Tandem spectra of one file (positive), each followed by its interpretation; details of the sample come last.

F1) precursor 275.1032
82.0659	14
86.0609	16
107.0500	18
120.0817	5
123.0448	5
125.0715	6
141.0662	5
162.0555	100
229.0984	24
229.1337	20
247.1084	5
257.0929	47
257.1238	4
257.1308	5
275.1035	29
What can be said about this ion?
Likely formula C14H14N2O4 ([M+H]+, ion C14H15N2O4+). Confidence 0.92. Eluted at 0.1 min.
Peaks:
  m/z 82.0659 C5H8N+
  m/z 86.0609 C4H8NO+
  m/z 107.0500 C7H7O+
  m/z 120.0817 C8H10N+
  m/z 123.0448 C7H7O2+
  m/z 125.0715 C6H9N2O+
  m/z 141.0662 C6H9N2O2+
  m/z 162.0555 C9H8NO2+
  m/z 229.0984 C13H13N2O2+ (loss of CH2O2)
  m/z 247.1084 C13H15N2O3+ (loss of CO)
  m/z 257.0929 C14H13N2O3+ (loss of H2O)
  m/z 275.1035 precursor
Possible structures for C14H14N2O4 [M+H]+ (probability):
  4-[(4-oxo-1H-quinoline-2-carbonyl)amino]butanoic acid, O=C(O)CCCNC(=O)c1cc(=O)c2ccccc2[nH]1, p=13%
  O=C1NC(=Cc2ccc(O)cc2)C(=O)N2CC(O)CC12 (in silico), p=4%
  not listed, p=83%

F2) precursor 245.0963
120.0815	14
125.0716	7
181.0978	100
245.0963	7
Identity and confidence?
Likely formula C10H16N2O3S ([M+H]+, ion C10H17N2O3S+). Likely class: Carboxylic acids and derivatives. Confidence 0.97. Eluted at 0.2 min.
Peaks:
  m/z 120.0815 C8H10N+
  m/z 125.0716 C6H9N2O+
  m/z 181.0978 C9H13N2O2+ (loss of CH4OS)
  m/z 245.0963 precursor
Possible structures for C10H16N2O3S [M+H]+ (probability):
  Cyclo(L-Pro-OMet), C[S+]([O-])CCC1NC(=O)C2CCCN2C1=O, p=36%
  not listed, p=64%

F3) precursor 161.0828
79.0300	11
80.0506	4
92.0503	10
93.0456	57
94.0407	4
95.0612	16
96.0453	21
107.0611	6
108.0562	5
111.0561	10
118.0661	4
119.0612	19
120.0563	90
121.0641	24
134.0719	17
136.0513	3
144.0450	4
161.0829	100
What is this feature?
Ion formula C8H9N4+; adduct and structure open. Confidence 1.00. Eluted at 0.4 min.
Peaks:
  m/z 79.0300 C4H3N2+ (loss of C4H6N2)
  m/z 80.0506 C5H6N+ (loss of C3H3N3)
  m/z 92.0503 C6H6N+ (loss of C2H3N3)
  m/z 93.0456 C5H5N2+ (loss of C3H4N2)
  m/z 94.0407 C4H4N3+ (loss of C4H5N)
  m/z 95.0612 C5H7N2+ (loss of C3H2N2)
  m/z 107.0611 C6H7N2+ (loss of C2H2N2)
  m/z 108.0562 C5H6N3+ (loss of C3H3N)
  m/z 119.0612 C7H7N2+ (loss of CH2N2)
  m/z 120.0563 C6H6N3+ (loss of C2H3N)
  m/z 121.0641 C6H7N3+•
  m/z 134.0719 C7H8N3+ (loss of HCN)
  m/z 161.0829 precursor

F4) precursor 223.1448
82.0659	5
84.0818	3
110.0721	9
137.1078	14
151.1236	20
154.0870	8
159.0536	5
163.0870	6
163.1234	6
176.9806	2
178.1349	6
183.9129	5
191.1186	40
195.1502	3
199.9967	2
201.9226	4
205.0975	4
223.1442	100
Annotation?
Ion formula C12H19N2O2+; adduct and structure open. Confidence 0.91. Eluted at 0.5 min.
Peaks:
  m/z 82.0659 C5H8N+
  m/z 84.0818 C5H10N+
  m/z 137.1078 C8H13N2+ (loss of C4H6O2)
  m/z 151.1236 C9H15N2+ (loss of C3H4O2)
  m/z 154.0870 C8H12NO2+ (loss of C4H7N)
  m/z 163.0870 C9H11N2O+ (loss of C3H8O)
  m/z 163.1234 C10H15N2+ (loss of C2H4O2)
  m/z 191.1186 C11H15N2O+ (loss of CH4O)
  m/z 195.1502 C11H19N2O+ (loss of CO)
  m/z 223.1442 precursor

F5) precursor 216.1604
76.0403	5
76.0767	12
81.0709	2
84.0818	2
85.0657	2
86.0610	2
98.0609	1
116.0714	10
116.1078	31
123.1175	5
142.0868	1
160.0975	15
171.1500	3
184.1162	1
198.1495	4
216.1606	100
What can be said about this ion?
Likely formula C11H21NO3 ([M+H]+, ion C11H22NO3+). Confidence 0.96. Eluted at 0.6 min.
Peaks:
  m/z 76.0403 C2H6NO2+
  m/z 76.0767 C3H10NO+
  m/z 81.0709 C6H9+
  m/z 84.0818 C5H10N+
  m/z 85.0657 C5H9O+
  m/z 86.0610 C4H8NO+
  m/z 98.0609 C5H8NO+
  m/z 116.0714 C5H10NO2+
  m/z 116.1078 C6H14NO+
  m/z 123.1175 C9H15+ (loss of C2H7NO3)
  m/z 142.0868 C7H12NO2+ (loss of C4H10O)
  m/z 160.0975 C7H14NO3+ (loss of C4H8)
  m/z 198.1495 C11H20NO2+ (loss of H2O)
  m/z 216.1606 precursor
Possible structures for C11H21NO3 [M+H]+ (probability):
  2-(4-hydroxy-2,2,6,6-tetramethylpiperidin-1-yl)acetic acid, CC1(C)CC(O)CC(C)(C)N1CC(=O)O (in silico), p=15%
  not listed, p=85%

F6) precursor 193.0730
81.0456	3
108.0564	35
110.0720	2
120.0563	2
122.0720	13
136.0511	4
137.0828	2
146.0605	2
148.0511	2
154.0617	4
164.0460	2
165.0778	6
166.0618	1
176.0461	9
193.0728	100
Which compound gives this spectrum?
Likely formula C8H8N4O2 ([M+H]+, ion C8H9N4O2+). Confidence 0.87. Eluted at 0.6 min.
Peaks:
  m/z 81.0456 C4H5N2+
  m/z 108.0564 C5H6N3+ (loss of C3H3NO2)
  m/z 110.0720 C5H8N3+ (loss of C3HNO2)
  m/z 120.0563 C6H6N3+ (loss of C2H3NO2)
  m/z 122.0720 C6H8N3+ (loss of C2HNO2)
  m/z 136.0511 C6H6N3O+ (loss of C2H3NO)
  m/z 137.0828 C6H9N4+ (loss of C2O2)
  m/z 148.0511 C7H6N3O+ (loss of CH3NO)
  m/z 154.0617 C6H8N3O2+ (loss of C2HN)
  m/z 164.0460 C7H6N3O2+ (loss of CH3N)
  m/z 165.0778 C7H9N4O+ (loss of CO)
  m/z 176.0461 C8H6N3O2+ (loss of NH3)
  m/z 193.0728 precursor

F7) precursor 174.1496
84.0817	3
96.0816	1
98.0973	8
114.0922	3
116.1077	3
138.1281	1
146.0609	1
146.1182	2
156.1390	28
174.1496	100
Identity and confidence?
Likely formula C9H19NO2 ([M+H]+, ion C9H20NO2+). Confidence 0.96. Eluted at 0.6 min.
Peaks:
  m/z 84.0817 C5H10N+ (loss of C4H10O2)
  m/z 98.0973 C6H12N+ (loss of C3H8O2)
  m/z 114.0922 C6H12NO+ (loss of C3H8O)
  m/z 116.1077 C6H14NO+ (loss of C3H6O)
  m/z 146.1182 C7H16NO2+ (loss of C2H4)
  m/z 156.1390 C9H18NO+ (loss of H2O)
  m/z 174.1496 precursor

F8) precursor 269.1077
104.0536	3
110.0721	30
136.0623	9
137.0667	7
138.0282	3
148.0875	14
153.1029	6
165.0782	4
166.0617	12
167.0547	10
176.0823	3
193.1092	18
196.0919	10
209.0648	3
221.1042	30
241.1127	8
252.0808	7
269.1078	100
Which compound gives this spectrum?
Best ion formula, uncertain: C11H17N4O2S+. Confidence 0.77. Eluted at 0.6 min.
Peaks:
  m/z 104.0536 C4H10NS+
  m/z 110.0721 C5H8N3+
  m/z 148.0875 C8H10N3+
  m/z 153.1029 C8H13N2O+
  m/z 165.0782 C7H9N4O+
  m/z 166.0617 C7H8N3O2+
  m/z 176.0823 C9H10N3O+ (loss of C2H7NOS)
  m/z 193.1092 C9H13N4O+ (loss of C2H4OS)
  m/z 196.0919 C9H14N3S+ (loss of C2H3NO2)
  m/z 221.1042 C10H13N4O2+ (loss of CH4S)
  m/z 241.1127 C10H17N4OS+ (loss of CO)
  m/z 252.0808 C11H14N3O2S+ (loss of NH3)
  m/z 269.1078 precursor

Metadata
The study covers: Epicoccum, Bacillus
Instrument: Q Exactive
Preparation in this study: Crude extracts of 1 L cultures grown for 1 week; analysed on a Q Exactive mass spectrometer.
This injection: material: crude extract of culture; time: 1 week
Project: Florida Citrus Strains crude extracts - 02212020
